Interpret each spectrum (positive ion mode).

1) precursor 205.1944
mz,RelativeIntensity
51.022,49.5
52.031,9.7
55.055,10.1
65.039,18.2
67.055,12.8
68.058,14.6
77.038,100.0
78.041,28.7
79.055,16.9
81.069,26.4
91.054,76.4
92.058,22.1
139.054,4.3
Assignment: Composition C15H25+; not identified further. Observed at 189 s.

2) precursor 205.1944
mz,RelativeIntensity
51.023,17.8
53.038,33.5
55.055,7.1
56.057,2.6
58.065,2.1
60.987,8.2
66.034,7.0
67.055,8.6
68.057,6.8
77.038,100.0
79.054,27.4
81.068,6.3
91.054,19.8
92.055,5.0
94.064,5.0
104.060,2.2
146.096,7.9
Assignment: Composition C15H25+; not identified further. Observed at 190 s.

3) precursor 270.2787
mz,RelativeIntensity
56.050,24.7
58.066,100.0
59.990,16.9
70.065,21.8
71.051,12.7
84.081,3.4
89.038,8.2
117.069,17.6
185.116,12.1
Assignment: Composition C17H36NO+; not identified further. Observed at 190 s.
Candidates for C17H36NO [M]+, with the chance of each: 0.16 4-dodecyl-4-methylmorpholin-4-ium, CCCCCCCCCCCC[N+]1(C)CCOCC1; 0.03 dodecyl-dimethyl-(oxiran-2-ylmethyl)azanium, CCCCCCCCCCCC[N+](C)(C)CC1CO1; 0.81 other

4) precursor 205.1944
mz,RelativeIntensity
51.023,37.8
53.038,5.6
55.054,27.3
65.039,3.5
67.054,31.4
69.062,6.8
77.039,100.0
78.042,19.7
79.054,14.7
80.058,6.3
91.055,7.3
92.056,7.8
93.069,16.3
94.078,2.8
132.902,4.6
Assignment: Composition C15H25+; not identified further. Observed at 191 s.

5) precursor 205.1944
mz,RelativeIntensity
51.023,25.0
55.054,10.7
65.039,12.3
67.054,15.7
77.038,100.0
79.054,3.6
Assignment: Fragments: 77.038 C6H5+, 51.023 C4H3+. Composition C15H25+; not identified further. Observed at 192 s.

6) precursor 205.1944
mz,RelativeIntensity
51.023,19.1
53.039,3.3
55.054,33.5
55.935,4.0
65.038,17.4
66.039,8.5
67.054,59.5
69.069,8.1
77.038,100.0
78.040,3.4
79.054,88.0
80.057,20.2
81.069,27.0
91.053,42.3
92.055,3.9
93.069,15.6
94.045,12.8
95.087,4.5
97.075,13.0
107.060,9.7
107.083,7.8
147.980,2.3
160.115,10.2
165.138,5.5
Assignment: Assigned ions: 79.054 C6H7+, 77.038 C6H5+, 67.054 C5H7+. Composition C15H25+; not identified further. Observed at 193 s.

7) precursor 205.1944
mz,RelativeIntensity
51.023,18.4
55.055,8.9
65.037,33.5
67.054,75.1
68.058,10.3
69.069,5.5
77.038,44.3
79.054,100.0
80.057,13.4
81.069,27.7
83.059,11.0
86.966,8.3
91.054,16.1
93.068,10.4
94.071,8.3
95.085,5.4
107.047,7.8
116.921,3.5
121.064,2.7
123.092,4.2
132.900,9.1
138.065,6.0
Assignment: Fragments: 91.054 C7H7+, 81.069 C6H9+, 79.054 C6H7+, 77.038 C6H5+, 67.054 C5H7+, 51.023 C4H3+. Composition C15H25+; not identified further. Observed at 196 s.

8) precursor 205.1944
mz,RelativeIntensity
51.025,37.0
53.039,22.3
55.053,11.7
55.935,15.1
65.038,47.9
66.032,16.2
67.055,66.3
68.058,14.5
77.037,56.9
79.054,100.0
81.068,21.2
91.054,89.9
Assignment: Composition C15H25+; not identified further. Observed at 198 s.

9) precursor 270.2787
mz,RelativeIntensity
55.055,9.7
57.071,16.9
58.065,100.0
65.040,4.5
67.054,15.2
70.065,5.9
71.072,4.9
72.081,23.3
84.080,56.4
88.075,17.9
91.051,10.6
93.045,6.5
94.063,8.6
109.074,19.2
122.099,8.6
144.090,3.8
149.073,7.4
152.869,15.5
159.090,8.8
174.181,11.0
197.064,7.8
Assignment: Composition C17H36NO+; not identified further. Observed at 199 s.

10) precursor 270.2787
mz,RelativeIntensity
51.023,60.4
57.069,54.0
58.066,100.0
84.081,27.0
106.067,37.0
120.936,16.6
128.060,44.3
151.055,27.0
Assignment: Composition C17H36NO+; not identified further. Observed at 199 s.

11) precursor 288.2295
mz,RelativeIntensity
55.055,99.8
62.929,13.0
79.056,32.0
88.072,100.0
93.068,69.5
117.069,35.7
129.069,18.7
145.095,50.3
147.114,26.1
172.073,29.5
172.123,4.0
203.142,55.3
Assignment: Unknown. Observed at 200 s.

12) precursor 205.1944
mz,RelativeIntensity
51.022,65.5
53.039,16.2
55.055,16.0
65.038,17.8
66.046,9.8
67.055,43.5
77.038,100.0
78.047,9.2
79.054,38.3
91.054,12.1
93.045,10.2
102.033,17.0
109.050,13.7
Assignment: Assigned ions: 79.054 C6H7+, 77.038 C6H5+, 67.055 C5H7+, 51.022 C4H3+. Composition C15H25+; not identified further. Observed at 203 s.

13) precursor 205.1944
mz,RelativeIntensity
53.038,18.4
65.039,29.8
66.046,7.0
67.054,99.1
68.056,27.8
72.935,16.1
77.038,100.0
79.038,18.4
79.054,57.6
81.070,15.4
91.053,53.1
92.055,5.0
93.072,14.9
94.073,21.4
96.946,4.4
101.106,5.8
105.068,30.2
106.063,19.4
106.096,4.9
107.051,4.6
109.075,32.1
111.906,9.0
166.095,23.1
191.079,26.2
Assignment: Fragments: 77.038 C6H5+, 67.054 C5H7+. Composition C15H25+; not identified further. Observed at 204 s.

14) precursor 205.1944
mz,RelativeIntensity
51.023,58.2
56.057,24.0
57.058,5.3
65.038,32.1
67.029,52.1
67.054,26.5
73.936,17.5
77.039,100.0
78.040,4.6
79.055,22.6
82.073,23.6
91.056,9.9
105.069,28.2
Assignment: Composition C15H25+; not identified further. Observed at 204 s.

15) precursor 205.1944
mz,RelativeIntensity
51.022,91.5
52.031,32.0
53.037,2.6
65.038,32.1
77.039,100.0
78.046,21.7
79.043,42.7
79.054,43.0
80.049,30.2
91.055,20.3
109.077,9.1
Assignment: Composition C15H25+; not identified further. Observed at 206 s.

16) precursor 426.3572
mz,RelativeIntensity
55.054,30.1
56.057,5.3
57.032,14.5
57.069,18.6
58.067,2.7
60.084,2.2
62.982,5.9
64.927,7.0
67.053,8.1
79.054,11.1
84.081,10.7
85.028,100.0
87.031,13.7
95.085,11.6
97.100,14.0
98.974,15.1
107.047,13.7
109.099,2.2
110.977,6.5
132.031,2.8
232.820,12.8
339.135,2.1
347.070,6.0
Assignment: Assigned ions: 85.028 C4H5O2+, 57.069 C4H9+, 55.054 C4H7+. Composition C25H48NO4+; not identified further. Class: Fatty Acyls. Observed at 206 s.

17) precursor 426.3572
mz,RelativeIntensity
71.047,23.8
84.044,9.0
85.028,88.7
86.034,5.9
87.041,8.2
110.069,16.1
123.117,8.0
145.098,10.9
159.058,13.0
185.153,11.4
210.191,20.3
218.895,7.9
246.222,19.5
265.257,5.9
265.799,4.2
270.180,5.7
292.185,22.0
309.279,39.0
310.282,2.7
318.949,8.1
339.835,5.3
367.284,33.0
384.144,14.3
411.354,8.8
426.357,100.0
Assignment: Composition C25H48NO4+; not identified further. Class: Fatty Acyls. Observed at 207 s.

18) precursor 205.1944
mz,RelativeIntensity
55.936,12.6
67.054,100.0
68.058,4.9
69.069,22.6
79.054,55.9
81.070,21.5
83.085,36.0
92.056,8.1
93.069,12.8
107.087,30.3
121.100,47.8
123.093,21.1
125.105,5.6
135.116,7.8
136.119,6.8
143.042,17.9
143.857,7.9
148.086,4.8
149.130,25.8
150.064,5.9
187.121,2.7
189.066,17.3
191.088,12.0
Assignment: Fragments: 79.054 C6H7+, 67.054 C5H7+. Composition C15H25+; not identified further. Observed at 211 s.

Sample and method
Organism: Tunicata
Instrument: 6545 Q-TOF LC/MS
Preparation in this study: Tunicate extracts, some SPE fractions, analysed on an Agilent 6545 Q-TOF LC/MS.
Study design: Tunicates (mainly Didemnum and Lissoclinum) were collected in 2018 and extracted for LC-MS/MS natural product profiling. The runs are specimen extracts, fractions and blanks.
Material: tunicate
Method: Agilent 6545 Q-TOF LC/MS
Title: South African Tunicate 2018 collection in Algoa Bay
